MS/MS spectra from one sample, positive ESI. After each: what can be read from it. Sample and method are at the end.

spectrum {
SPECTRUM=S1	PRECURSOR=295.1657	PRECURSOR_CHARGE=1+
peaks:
- 91.0540[20] (C7H7+)
- 92.0576[3]
- 118.0639[3]
- 119.0488[22] (C8H7O+)
- 120.0495[2]
- 136.0756[100] (C8H10NO+)
- 137.0786[8]
}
H-Tyr-Leu-OH, CC(C)CC(NC(=O)C(N)Cc1ccc(O)cc1)C(=O)O or a close isomer (C15H22N2O4, [M+H]+). Class: Carboxylic acids and derivatives. Estimated probability 0.95. Observed at 1.8 min.
Candidates for C15H22N2O4 [M+H]+, with the chance of each: H-Tyr-Leu-OH, CC(C)CC(NC(=O)C(N)Cc1ccc(O)cc1)C(=O)O, p=0.41; H-Tyr-Ile-OH, CCC(C)C(NC(=O)C(N)Cc1ccc(O)cc1)C(=O)O, p=0.09; not listed, p=0.50

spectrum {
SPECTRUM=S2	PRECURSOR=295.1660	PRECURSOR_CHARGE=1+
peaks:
- 86.0975[2]
- 91.0541[13] (C7H7+)
- 107.0496[3]
- 109.0654[2]
- 119.0487[13] (C8H7O+)
- 136.0755[100] (C8H10NO+)
- 137.0783[5]
- 179.0431[2]
}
H-Tyr-Leu-OH, CC(C)CC(NC(=O)C(N)Cc1ccc(O)cc1)C(=O)O or a close isomer (C15H22N2O4, [M+H]+). Class: Carboxylic acids and derivatives. Estimated probability 0.95. Observed at 1.9 min.
Candidates for C15H22N2O4 [M+H]+, with the chance of each: H-Tyr-Leu-OH, CC(C)CC(NC(=O)C(N)Cc1ccc(O)cc1)C(=O)O, p=0.41; H-Tyr-Ile-OH, CCC(C)C(NC(=O)C(N)Cc1ccc(O)cc1)C(=O)O, p=0.09; not listed, p=0.50

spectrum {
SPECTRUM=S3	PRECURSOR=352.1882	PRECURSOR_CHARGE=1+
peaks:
- 70.0632[8]
- 84.0440[8] (C4H6NO+)
- 84.0819[22]
- 86.0966[20] (C5H12N+)
- 91.0546[7] (C7H7+)
- 98.0568[5]
- 102.0541[8] (C4H8NO2+)
- 103.0556[7]
- 110.0707[15] (C5H8N3+)
- 120.0543[5]
- 120.0803[15] (C8H10N+)
- 129.1023[39] (C6H13N2O+)
- 130.1022[6]
- 136.0758[100] (C8H10NO+)
- 137.0793[8]
- 169.1370[6]
- 170.0578[6]
- 189.1208[5]
- 193.0974[12] (C10H13N2O2+)
- 194.0989[6]
- 197.1651[6] (C11H21N2O+)
- 205.1355[6]
}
Ion C17H26N3O5+, likely [M+H]+ of C17H25N3O5; structure open. Estimated probability 0.92. Observed at 2.7 min.
Candidates for C17H25N3O5 [M+H]+, with the chance of each: Gly-Tyr-Leu, CC(C)CC(NC(=O)C(Cc1ccc(O)cc1)NC(=O)CN)C(=O)O, p=0.07; Gly-Leu-Tyr, CC(C)CC(NC(=O)CN)C(=O)NC(Cc1ccc(O)cc1)C(=O)O, p=0.04; not listed, p=0.89

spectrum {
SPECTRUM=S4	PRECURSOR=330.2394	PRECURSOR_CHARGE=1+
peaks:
- 70.0663[11]
- 72.0815[60] (C4H10N+)
- 84.0449[11] (C4H6NO+)
- 84.0815[16] (C5H10N+)
- 86.0970[67] (C5H12N+)
- 91.0530[6]
- 93.0440[6] (C5H5N2+)
- 110.0718[23] (C5H8N3+)
- 112.0859[7]
- 112.1123[7] (C7H14N+)
- 120.0809[26] (C8H10N+)
- 128.1074[20] (C7H14NO+)
- 129.1015[26] (C6H13N2O+)
- 132.1043[16]
- 136.0779[14]
- 144.1165[5]
- 159.0919[7] (C10H11N2+)
- 171.1490[68] (C9H19N2O+)
- 172.1515[9]
- 173.1281[100] (C8H17N2O2+)
- 199.1393[8]
- 231.1704[21] (C11H23N2O3+)
}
Ion C16H32N3O4+, likely [M+H]+ of C16H31N3O4; structure open. Estimated probability 0.98. Observed at 2.8 min.
Candidates for C16H31N3O4 [M+H]+, with the chance of each: Val-Val-Ile, CCC(C)C(NC(=O)C(NC(=O)C(N)C(C)C)C(C)C)C(=O)O, p=0.30; Val-Val-Leu, CC(C)CC(NC(=O)C(NC(=O)C(N)C(C)C)C(C)C)C(=O)O, p=0.09; not listed, p=0.61

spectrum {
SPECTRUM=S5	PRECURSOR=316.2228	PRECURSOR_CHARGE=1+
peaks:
- 84.0800[16] (C5H10N+)
- 86.0967[100] (C5H12N+)
- 87.0991[8]
- 110.0722[6]
- 112.0849[7]
- 120.0804[21] (C8H10N+)
- 129.1013[13] (C6H13N2O+)
- 136.0741[4]
- 139.0891[5]
- 143.1165[4]
- 152.0825[5] (C7H10N3O+)
- 157.1335[97] (C8H17N2O+)
- 195.0889[4]
- 223.1550[5]
}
Ion C15H30N3O4+, likely [M+H]+ of C15H29N3O4; structure open. Estimated probability 0.94. Observed at 2.9 min.
Candidates for C15H29N3O4 [M+H]+, with the chance of each: Ala-Ile-Ile, CCC(C)C(NC(=O)C(NC(=O)C(C)N)C(C)CC)C(=O)O, p=0.08; Ala-Ile-Leu, CCC(C)C(NC(=O)C(C)N)C(=O)NC(CC(C)C)C(=O)O, p=0.06; Ala-Leu-Ile, CCC(C)C(NC(=O)C(CC(C)C)NC(=O)C(C)N)C(=O)O, p=0.05; Ala-Leu-Leu, CC(C)CC(NC(=O)C(CC(C)C)NC(=O)C(C)N)C(=O)O, p=0.03; not listed, p=0.78

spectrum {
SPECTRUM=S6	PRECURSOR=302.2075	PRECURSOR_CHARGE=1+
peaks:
- 84.0787[9]
- 86.0963[100] (C5H12N+)
- 87.1010[5]
- 110.0729[5]
- 120.0828[4]
- 129.1018[24] (C6H13N2O+)
- 132.0824[5]
- 132.0986[6]
- 143.1179[94] (C7H15N2O+)
- 144.1212[8]
}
Ion C14H28N3O4+, likely [M+H]+ of C14H27N3O4; structure open. Estimated probability 0.99. Observed at 3.0 min.

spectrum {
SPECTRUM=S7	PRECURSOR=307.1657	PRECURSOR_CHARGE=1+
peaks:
- 92.0493[13] (C6H6N+)
- 108.0445[57] (C6H6NO+)
- 122.0600[100] (C7H8NO+)
- 124.0758[13] (C7H10NO+)
- 136.0754[32] (C8H10NO+)
- 138.0913[60] (C8H12NO+)
- 140.1062[24] (C8H14NO+)
- 150.0544[69] (C8H8NO2+)
- 156.0116[29]
- 156.0767[46]
- 160.0759[32] (C10H10NO+)
- 164.0703[50] (C9H10NO2+)
- 173.0821[11]
- 174.0907[12] (C11H12NO+)
- 187.0988[14] (C12H13NO+•)
- 202.1227[23] (C13H16NO+)
- 216.1026[14] (C13H14NO2+)
- 216.1384[18] (C14H18NO+)
- 230.1179[34] (C14H16NO2+)
- 244.1332[32] (C15H18NO2+)
- 272.1279[26] (C16H18NO3+)
- 289.1550[34] (C16H21N2O3+)
}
The ion is C16H23N2O4+. Estimated probability 0.96. Observed at 3.8 min.

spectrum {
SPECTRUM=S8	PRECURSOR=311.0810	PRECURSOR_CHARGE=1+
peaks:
- 65.0404[5]
- 80.0486[3] (C5H6N+)
- 92.0488[18] (C6H6N+)
- 108.0435[26] (C6H6NO+)
- 141.0563[3]
- 154.0603[4] (C6H8N3O2+)
- 155.0659[8]
- 156.0114[46] (C6H6NO2S+)
- 156.0760[100] (C6H10N3O2+)
- 157.0128[5]
- 157.0472[6]
- 173.0582[12] (C9H7N3O+•)
- 218.0228[17] (C6H8N3O4S+)
- 230.0785[9]
- 245.1011[12]
- 246.1042[4]
- 311.0791[26] (C12H15N4O4S+ (precursor))
}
[M+H]+, C12H14N4O4S, COc1cc(NS(=O)(=O)c2ccc(N)cc2)nc(OC)n1, Sulfadimethoxine [level 2] Alternative with the same formula: Sulfadoxine (COc1ncnc(NS(=O)(=O)c2ccc(N)cc2)c1OC). Compound class: Benzenoids / Benzene and substituted derivatives. Observed at 3.8 min.

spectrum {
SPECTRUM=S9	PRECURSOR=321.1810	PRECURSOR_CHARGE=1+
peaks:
- 83.0870[23]
- 84.0864[5]
- 108.0804[92] (C7H10N+)
- 109.0853[5]
- 126.0905[35] (C7H12NO+)
- 134.0956[5] (C9H12N+)
- 136.0756[77] (C8H10NO+)
- 150.0913[100] (C9H12NO+)
- 151.0946[14]
- 168.1016[70] (C9H14NO2+)
- 169.1039[7]
- 178.0863[46] (C10H12NO2+)
- 188.0309[5]
- 196.0966[23] (C10H14NO3+)
- 233.1651[14] (C14H21N2O+)
- 261.1624[7]
- 275.1748[13] (C16H23N2O2+)
}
Ion C17H25N2O4+, likely [M+H]+ of C17H24N2O4; structure open. Estimated probability 0.90. Observed at 3.9 min.

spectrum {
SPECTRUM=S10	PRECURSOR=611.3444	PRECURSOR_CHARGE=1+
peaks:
- 126.0908[3]
- 180.1027[5] (C10H14NO2+)
- 194.0812[3]
- 289.1554[4]
- 301.1559[19]
- 302.1595[3]
- 329.1520[7]
- 330.1544[2]
- 331.1676[3]
- 343.1660[18] (C19H23N2O4+)
- 344.1742[48]
- 345.1771[9]
- 346.1772[2]
- 450.2424[2]
- 468.2497[100] (C26H34N3O5+)
- 469.2528[37]
- 470.2581[5]
- 486.2609[3]
- 593.3332[65] (C33H45N4O6+)
- 594.3372[24]
- 595.3364[5]
- 611.3453[6] (C33H47N4O7+ (precursor))
}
Ion C33H47N4O7+, likely [M+H]+ of C33H46N4O7; structure open. Class: Tetrapyrroles and derivatives. Estimated probability 0.99. Observed at 4.0 min.
Candidates for C33H46N4O7 [M+H]+, with the chance of each: CCC1C(C=C2NC(Cc3[nH]c(CC4NC(=O)C(C(C)O)=C4C)c(C)c3CCC(=O)O)=C(CCC(=O)O)C2C)NC(=O)C1C, p=0.06; CC=C1C(O)NC(Cc2[nH]c(C=c3[nH]c(=C(O)C4NC(=O)C(C)C4CC)c(C)c3CCC(=O)O)c(CCC(=O)O)c2C)C1C, p=0.06; not listed, p=0.88

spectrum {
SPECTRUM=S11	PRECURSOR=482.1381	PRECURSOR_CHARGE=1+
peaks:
- 184.0384[8]
- 202.0502[19] (C11H8NO3+)
- 214.0498[49] (C12H8NO3+)
- 215.0563[22] (C10H7N4O2+)
- 232.0587[4]
- 342.0779[8]
- 360.0440[29]
- 360.0898[6] (C19H11FN5O2+)
- 361.0467[7]
- 362.0420[10]
- 378.0539[50]
- 379.0568[8]
- 380.0516[15]
- 396.0647[21]
- 397.0684[4]
- 398.0623[7]
- 446.1160[4] (C25H13FN7O+)
- 464.1274[100] (C25H15FN7O2+)
- 465.1302[27]
- 466.1249[29]
- 467.1275[6]
- 482.1382[44] (C25H17FN7O3+ (precursor))
}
Formula only (level 4): ion C25H17FN7O3+; adduct uncertain. Observed at 4.7 min.

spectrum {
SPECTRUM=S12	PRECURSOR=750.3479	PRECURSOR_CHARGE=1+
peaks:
- 98.0054[23] (C4H4NS+)
- 140.0524[8] (C7H10NS+)
- 153.0471[6] (C7H9N2S+)
- 171.0951[22] (C8H15N2S+)
- 242.0950[8] (C10H16N3O2S+)
- 252.1758[13]
- 332.1493[8]
- 349.1741[6]
- 361.1922[9]
- 422.2452[18]
- 465.2520[21]
- 466.2537[6]
- 492.2771[6]
- 519.2436[62]
- 520.2440[21]
- 521.2465[7]
- 536.2692[82]
- 537.2718[30]
- 538.2739[8]
- 580.2592[100] (C30H38N5O5S+)
- 581.2611[37]
- 582.2662[11]
}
Ion C38H52N7O5S2+, likely [M+H]+ of C38H51N7O5S2; structure open. Class: Carboxylic acids and derivatives. Estimated probability 0.98. Observed at 5.1 min.
Candidates for C38H51N7O5S2 [M+H]+, with the chance of each: CC(C)c1nc(CN(C)C(=O)NC(CCNCCO)C(=O)NC(CCC(Cc2ccccc2)NC(=O)OCc2cncs2)Cc2ccccc2)cs1, p=0.47; not listed, p=0.53

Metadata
Organism or sample type: Homo sapiens
MS platform: maXis
Preparation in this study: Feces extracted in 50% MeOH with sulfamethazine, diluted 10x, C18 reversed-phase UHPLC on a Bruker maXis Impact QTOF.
This injection: method: C18 RP-UHPLC, Bruker maXis Impact; material: feces; extract: 50% methanol; clinical group: HIV infection with opioid and methamphetamine addiction; treatment: with buffer
Project: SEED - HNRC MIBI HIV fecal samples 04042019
